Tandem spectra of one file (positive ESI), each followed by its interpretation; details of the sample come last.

spec = Spectrum(title=1, pepmass=595.1658, charge="1+", ce=35, mass=[286.1191,301.0759,433.1332,463.0861], intensity=[23,1000,24,349], annotation=["","C9H17O11+","","C21H19O12+"])
Interpretation: Composition C27H31O15+; not identified further. (p = 0.98). Retention 2806 s.
Chance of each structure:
0.05 Peonidin 3-O-sambubioside, COc1cc(-c2[o+]c3cc(O)cc(O)c3cc2OC2OC(CO)C(O)C(O)C2OC2OCC(O)C(O)C2O)ccc1O as [M]+
0.04 COc1cc(-c2[o+]c3cc(O)cc(O)c3cc2OC2OC(CO)C(OC3OC(CO)C(O)C3O)C(O)C2O)ccc1O as [M]+
0.03 COc1ccc(-c2cc(=O)c3c(O)cc(OC4OC(CO)C(OC5OCC(O)C(O)C5O)C(O)C4O)cc3o2)cc1O as [M+H]+
0.03 COc1cc(-c2cc(=O)c3c(O)cc(OC4OC(CO)C(O)C(O)C4OC4OC(CO)C(O)C4O)cc3o2)ccc1O as [M+H]+
0.85 other

spec = Spectrum(title=2, pepmass=665.2073, charge="1+", ce=35, mass=[271.0973,433.0958,503.2822], intensity=[1000,681,69], annotation=["C16H15O4+","C17H21O13+",""])
Interpretation: Formula only (level 4): C31H36O16, [M+H]+. Retention 2972 s.

spec = Spectrum(title=3, pepmass=313.2367, charge="1+", ce=35, mass=[277.2628,295.2265], intensity=[103,1000], annotation=["","C18H31O3+ (loss of H2O)"])
Interpretation: Composition C18H33O4+; not identified further. (p = 0.96). Retention 4122 s.

spec = Spectrum(title=4, pepmass=287.0913, charge="1+", ce=35, mass=[201.0534,202.1984,203.0333,214.9864,278.2485], intensity=[53,86,1000,28,47], annotation=["","","C11H7O4+ (loss of C5H8O)","",""])
Interpretation: Composition C16H15O5+; not identified further. (p = 0.95). Retention 4996 s.
Chance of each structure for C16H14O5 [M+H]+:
0.45 Oxypeucedanin, CC1(C)OC1COc1c2ccoc2cc2oc(=O)ccc12
0.04 Pabulenol, C=C(C)C(O)COc1c2ccoc2cc2oc(=O)ccc12
0.51 other

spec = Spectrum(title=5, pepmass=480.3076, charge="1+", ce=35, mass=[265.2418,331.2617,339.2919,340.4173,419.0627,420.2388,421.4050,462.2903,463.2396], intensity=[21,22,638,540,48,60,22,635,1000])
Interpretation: Level 3: LPE 18:1 | C23H46NO7P | [M+H]+. Retention 5167 s.

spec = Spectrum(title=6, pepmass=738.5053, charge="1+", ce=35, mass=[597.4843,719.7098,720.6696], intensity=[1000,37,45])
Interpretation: Level 3: PE 36:5 | C41H72NO8P | [M+H]+. Retention 5186 s.

spec = Spectrum(title=7, pepmass=738.5056, charge="1+", ce=35, mass=[597.4869,598.5502,695.6558,703.6293,720.6646,721.5765], intensity=[513,1000,29,20,49,71], annotation=["C39H65O4+","","","","",""])
Interpretation: [M+H]+ of PE 36:5, C41H72NO8P (rule-based lipid annotation). Sum composition; the individual chains are not resolved. Retention 5254 s.

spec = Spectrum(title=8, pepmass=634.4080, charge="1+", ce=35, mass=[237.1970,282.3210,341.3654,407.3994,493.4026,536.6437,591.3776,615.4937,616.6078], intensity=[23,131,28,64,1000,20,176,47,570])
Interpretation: No annotation. Retention 5502 s.

spec = Spectrum(title=9, pepmass=282.2790, charge="1+", ce=35, mass=[95.0750,96.9855,109.1025,111.0501,114.0129,121.0665,123.1013,124.9643,128.0818,135.1385,137.1171,139.0808,142.1103,149.0872,151.0601,153.0424,163.1068,165.1730,170.1975,177.1560,184.1241,191.1859,198.2022,212.2654,226.2359,247.2533,265.2534,266.1294], intensity=[51,43,39,37,34,37,37,27,31,82,35,32,40,71,42,23,72,38,33,66,47,50,40,40,59,897,1000,44], annotation=["","","","","","","","","","","","","","","","","","","","","","","","","","","C18H33O+ (loss of NH3)",""])
Interpretation: Composition C18H36NO+; not identified further. (p = 0.91). Retention 5512 s.

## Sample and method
Listed for the study as a whole: Petroselinum crispum, blank sample
Instrument: LTQ-FT (Thermo Fisher Scientific)
Run details: treatment: cultivation shelf grown; organism: Petroselinum crispum; tissue: shoot; cultivar: Paramount
Dataset: LC-MS analysis of parsley
Accession: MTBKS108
